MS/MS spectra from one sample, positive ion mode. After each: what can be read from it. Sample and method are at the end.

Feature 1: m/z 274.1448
115.0540	55	C9H7+
135.0442	100	C8H7O2+
136.0473	12
143.0493	40	C10H7O+
159.0444	9	C10H7O2+
171.0443	30	C11H7O2+
173.0597	13	C11H9O2+ from *C=CC=Cc1ccc2c(c1)OCO2
201.0551	87	C12H9O3+ from *C(=O)C=CC=Cc1ccc2c(c1)OCO2
202.0582	16
274.1452	8	precursor
-> [M+H]+, C16H19NO3, CC(C)CNC(=O)C=CC=Cc1ccc2c(c1)OCO2, Piperlonguminine [level 2] A positional isomer or stereoisomer could give the same spectrum. Retention time: 5.5 min.

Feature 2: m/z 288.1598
131.0483	2	C9H7O+
135.0438	100	C8H7O2+ methylenedioxybenzyl or methoxybenzoyl
136.0475	10
137.0476	2
138.0907	37	C8H12NO+ from *C=CC(=O)N1CCCCC1
139.0934	2
152.1069	3	C9H14NO+ from *CC=CC(=O)N1CCCCC1
153.1124	3
161.0591	4	C10H9O2+
288.1599	31	precursor
-> [M+H]+ of Piperanine (C17H21NO3); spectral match. O=C(C=CCCc1ccc2c(c1)OCO2)N1CCCCC1. Retention time: 5.5 min.

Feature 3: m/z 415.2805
135.1172	37	C10H15+
145.0994	26
149.1336	28
161.1318	25	C12H17+
177.1605	25
215.1765	32
261.1813	22	C15H26NaO2+
357.2775	100
358.2797	32
415.2779	82	precursor
-> The ion is C24H40NaO4+. Retention time: 5.7 min.

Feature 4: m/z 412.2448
98.9822	59
105.0698	16	C8H9+
155.0099	90	C3H8O5P+
224.1517	17
240.2272	26
245.0536	16
271.2267	100	C16H31O3+
272.2339	17
273.2321	17
388.1039	27
-> Lipid: LPE 13:0 (C18H38NO7P, [M+H]+). Branching and the place of the chain on the backbone are not determined. Retention time: 5.7 min.

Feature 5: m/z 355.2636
95.0833	40
107.0841	35	C8H11+
135.1158	38	C10H15+
145.1011	83	C11H13+
149.1309	73	C11H17+
161.1329	36	C12H17+
199.1464	45	C15H19+
309.2566	100	C23H33+ loss of CH2O2
310.2629	40
355.2611	41	precursor
-> The ion is C24H35O2+. Possibly formed in the source. Retention time: 5.8 min.

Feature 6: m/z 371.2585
109.1031	43
119.0900	50
133.0987	56
145.0287	41	C9H5O2+
145.1024	78
147.1167	72	C11H15+
199.1489	65	C15H19+
211.1480	54	C16H19+
309.2557	48	C23H33+ loss of CH2O3
325.2517	100	C23H33O+ loss of CH2O2
-> The ion is C24H35O3+. Retention time: 5.9 min.

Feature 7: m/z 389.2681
145.0999	65	C11H13+
147.1169	71	C11H15+
159.1173	35	C12H15+
161.1328	33	C12H17+
199.1479	32	C15H19+
213.1620	37	C16H21+
309.2576	45	C23H33+ loss of CH4O4
325.2526	100	C23H33O+ loss of CH2O2 + H2O
326.2564	31
355.2621	47
-> The ion is C24H37O4+. Retention time: 5.9 min.

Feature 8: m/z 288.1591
115.0537	42	C9H7+
135.0439	70	C8H7O2+
143.0495	56	C10H7O+
145.0646	20	C10H9O+
150.0613	17
159.0456	20
171.0444	16	C11H7O2+
173.0559	17
175.0757	17	C11H11O2+
201.0541	100	C12H9O3+ loss of C5H13N
-> The ion is C17H22NO3+. Retention time: 6.1 min.

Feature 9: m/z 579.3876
115.0743	7	C6H11O2+
147.1160	11	C11H15+
159.1161	8	C12H15+
161.1313	33	C12H17+
255.2110	100	C19H27+
256.2136	22
273.2236	20
435.2722	47	C25H39O6+
436.2770	14
579.3861	6	precursor
-> [M+H]+ of C33H54O8: Timosaponin a1, CC1CCC2(OC1)OC1CC3C4CCC5CC(OC6OC(CO)C(O)C(O)C6O)CCC5(C)C4CCC3(C)C1C2C, or an isomer much like it. Retention time: 6.1 min.
Possible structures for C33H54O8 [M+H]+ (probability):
- Timosaponin a1, CC1CCC2(OC1)OC1CC3C4CCC5CC(OC6OC(CO)C(O)C(O)C6O)CCC5(C)C4CCC3(C)C1C2C, p=0.29
- CC1CCC2(OC1)OC1CC3C4CCC5CC(OC(O)C(O)=C(O)C(O)CCO)CCC5(C)C4CCC3(C)C1C2C, p=0.04
- not listed, p=0.67

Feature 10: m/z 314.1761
103.0543	34	C8H7+
131.0489	100	C9H7O+
138.0920	36	C8H12NO+
141.0694	45	C11H9+
161.0603	20	C10H9O2+
169.0649	35	C12H9O+
197.0592	15	C13H9O2+
199.0766	18	C13H11O2+
227.0713	24	C14H11O3+ loss of C5H13N
314.1754	12	precursor
-> The ion is C19H24NO3+. Class: Benzodioxoles. Retention time: 6.3 min.

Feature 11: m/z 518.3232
104.1049	14
125.0007	23	C2H6O4P+
141.0659	18	C4H14O3P+
184.0725	100	C5H15NO4P+
185.0765	10
339.2044	9
367.2139	12
375.1660	10
515.3639	14
518.3171	29	precursor
-> The ion is C26H49NO7P+. Retention time: 6.4 min.

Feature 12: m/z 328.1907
103.0535	30	C8H7+
131.0489	100	C9H7O+
132.0517	15
135.0428	15	C8H7O2+
152.1064	6	C9H14NO+
157.0662	8
161.0594	35	C10H9O2+
167.1298	10
187.0744	6	C12H11O2+
328.1916	5	precursor
-> The ion is C20H26NO3+. Class: Benzodioxoles. Retention time: 6.9 min.

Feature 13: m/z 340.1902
103.0533	39	C8H7+
112.0753	65	C6H10NO+
131.0494	100	C9H7O+
138.0925	44	C8H12NO+
161.0590	48	C10H9O2+
164.1071	26	C10H14NO+
178.1236	20	C11H16NO+
179.1296	77
227.1051	13	C15H15O2+
340.1917	32	precursor
-> The ion is C21H26NO3+. Retention time: 7.1 min.

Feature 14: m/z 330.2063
109.0998	5	C8H13+
131.0496	14	C9H7O+
135.0439	100	C8H7O2+
144.0556	5
157.0642	6	C11H9O+
161.0605	8	C10H9O2+
171.1178	5	C13H15+
187.0757	6	C12H11O2+
199.1104	9	C14H15O+
229.1214	16	C15H17O2+
-> The ion is C20H28NO3+. Class: Benzodioxoles. Retention time: 7.2 min.

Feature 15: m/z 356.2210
123.1185	13
131.0490	16	C9H7O+
133.1012	17	C10H13+
135.0438	100	C8H7O2+
135.1163	32	C10H15+
136.0437	18
185.0950	13	C13H13O+
234.1869	13
255.1412	16
354.2050	13
-> The ion is C22H30NO3+. Retention time: 7.3 min.

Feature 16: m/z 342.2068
103.0521	15
112.0743	17	C6H10NO+
131.0488	24	C9H7O+
135.0448	100	C8H7O2+
167.0849	22	C13H11+
195.0774	16
223.0757	30
229.1246	14
251.1084	16
342.2053	27	precursor
-> The ion is C21H28NO3+. Retention time: 7.4 min.

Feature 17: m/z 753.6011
149.1324	13	C11H17+
163.1472	12	C12H19+
177.1635	9	C13H21+
195.1376	13	C12H19O2+
249.1851	10	C16H25O2+
263.2005	8	C17H27O2+
323.2733	13	C24H35+
341.2836	19	C24H37O+
359.2947	100	C24H39O2+
360.2976	29
-> The ion is C48H81O6+. Retention time: 7.7 min.

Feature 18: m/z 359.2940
95.0841	30	C7H11+
107.0847	57	C8H11+
109.1000	47	C8H13+
121.1001	67	C9H13+
133.1003	30	C10H13+
135.1162	100	C10H15+
147.1153	30	C11H15+
149.1317	68	C11H17+
163.1472	44	C12H19+
359.2931	36	precursor
-> The ion is C24H39O2+. Retention time: 7.7 min.

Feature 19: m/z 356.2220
103.0535	9	C8H7+
131.0491	19	C9H7O+
133.1006	8	C10H13+
135.0436	100	C8H7O2+
135.1162	6	C10H15+
136.0473	11
145.0646	6	C10H9O+
161.0599	9	C10H9O2+
215.1084	6
255.1372	5	C17H19O2+
-> The ion is C22H30NO3+. Retention time: 7.9 min.

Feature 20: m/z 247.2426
91.0534	32	C7H7+
93.0689	62	C7H9+
107.0841	71	C8H11+
109.0991	37
121.0999	73	C9H13+
135.1153	100	C10H15+
149.1326	32	C11H17+ loss of C7H14
163.1469	47	C12H19+ loss of C6H12
191.1795	35	C14H23+ loss of C4H8
247.2407	52	precursor
-> The ion is C18H31+. Retention time: 8.1 min.

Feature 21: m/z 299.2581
95.0849	100	C7H11+
109.1003	96	C8H13+
113.0956	85	C7H13O+
123.1164	48	C9H15+
133.1015	55	C10H13+
135.1171	68	C10H15+
137.1315	45	C10H17+
147.1154	70	C11H15+
151.1484	63	C11H19+
161.1318	48	C12H17+
-> The ion is C18H35O3+. Class: Fatty Acyls. Retention time: 8.3 min.

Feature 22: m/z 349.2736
109.0652	19	C7H9O+
123.0794	97	C8H11O+
124.0827	14
135.0797	13	C9H11O+
179.1430	51	C12H19O+
275.1966	13
293.2108	100	C18H29O3+ loss of C4H8
294.2142	14
331.2595	19	C22H35O2+ loss of H2O
349.2737	83	precursor
-> The ion is C22H37O3+. Retention time: 8.3 min.

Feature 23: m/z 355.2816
95.0844	41	C7H11+
109.1011	79	C8H13+
133.1022	43	C10H13+
135.1163	45	C10H15+
147.1172	56	C11H15+
149.1313	40	C11H17+
161.1311	51	C12H17+
245.2247	56	C18H29+
263.2365	100	C18H31O+ loss of C3H8O3
355.2812	42	precursor
-> Likely formula C21H38O4 ([M+H]+, ion C21H39O4+). Retention time: 8.7 min.

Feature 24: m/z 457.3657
133.1010	43	C10H13+
147.1201	44
149.1344	67
163.1478	100	C12H19+
191.1792	42	C14H23+
203.1805	53	C15H23+
231.2091	56	C17H27+
297.2605	40
411.3642	70	C29H47O+ loss of CH2O2
412.3665	38
-> Likely formula C30H48O3 ([M+H]+, ion C30H49O3+). Retention time: 9.0 min.
Possible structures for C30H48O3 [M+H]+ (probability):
- Oleanolic acid, CC1(C)CCC2(C(=O)O)CCC3(C)C(=CCC4C5(C)CCC(O)C(C)(C)C5CCC43C)C2C1, p=0.13
- Ursolic acid, CC1CCC2(C(=O)O)CCC3(C)C(=CCC4C5(C)CCC(O)C(C)(C)C5CCC43C)C2C1C, p=0.06
- 28-oxoallobetulin, CC1(C)CCC23CCC4(C)C(CCC5C6(C)CCC(O)C(C)(C)C6CCC54C)C2C1OC3=O, p=0.04
- not listed, p=0.77

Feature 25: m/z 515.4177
98.0698	3
117.0556	3
125.0960	3
160.0758	100	C10H10NO+
161.0788	16
177.1033	10	C10H13N2O+
480.3763	3
497.4053	3
498.3900	4
515.4218	8	precursor
-> Likely formula C32H54N2O3 ([M+H]+, ion C32H55N2O3+). Retention time: 9.3 min.

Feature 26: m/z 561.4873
147.1174	40	C11H15+
161.1332	45	C12H17+
179.1438	47	C12H19O+
207.1731	56	C14H23O+
245.2272	78	C18H29+
263.2357	83	C18H31O+
279.2327	44	C18H31O2+
543.4780	42	C36H63O3+ loss of H2O
559.4007	79
561.4886	100	precursor
-> The ion is C36H65O4+. Retention time: 9.6 min.

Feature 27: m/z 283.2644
95.0846	59	C7H11+
107.0854	58	C8H11+
109.1008	40	C8H13+
111.0800	42	C7H11O+
121.1008	100	C9H13+
135.1173	84	C10H15+
139.1117	57	C9H15O+
149.1333	78	C11H17+
163.1483	54
247.2430	33	C18H31+ loss of 2 H2O
-> C18H34O2, [M+H]+: FA 18:1 or an isomer (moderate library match). Retention time: 10.2 min.

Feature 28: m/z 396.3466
95.0824	13
132.1019	100	C6H14NO2+
133.1065	11
135.1138	13
149.1305	8
150.1348	11
247.2374	16
327.2234	11
339.2312	11
350.3401	9	C23H44NO+ loss of CH2O2
-> The ion is C24H46NO3+. Class: Carboxylic acids and derivatives. Retention time: 10.2 min.

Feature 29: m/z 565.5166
107.0845	25	C8H11+
121.0991	33
135.1168	25	C10H15+
137.1328	27	C10H17+
149.1329	39	C11H17+
167.1431	27	C11H19O+
247.2421	60	C18H31+
265.2529	100	C18H33O+
266.2566	27
283.2633	26	C18H35O2+
-> The ion is C36H69O4+. Retention time: 10.4 min.

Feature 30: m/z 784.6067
144.0826	14
293.2282	14	C22H29+
317.0586	14
339.2679	24	C24H35O+
357.2801	100	C24H37O2+
358.2833	22
369.3584	16
466.3070	15
622.9089	19
776.9302	16
-> The ion is C48H82NO7+. This ion alone may not settle the call. Retention time: 10.8 min.

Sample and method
Source: Homo sapiens
Instrument: maXis
Run details: material: gastrointestinal mucosal biopsy or stool; method: organic extract, maXis
Project: Human dataset
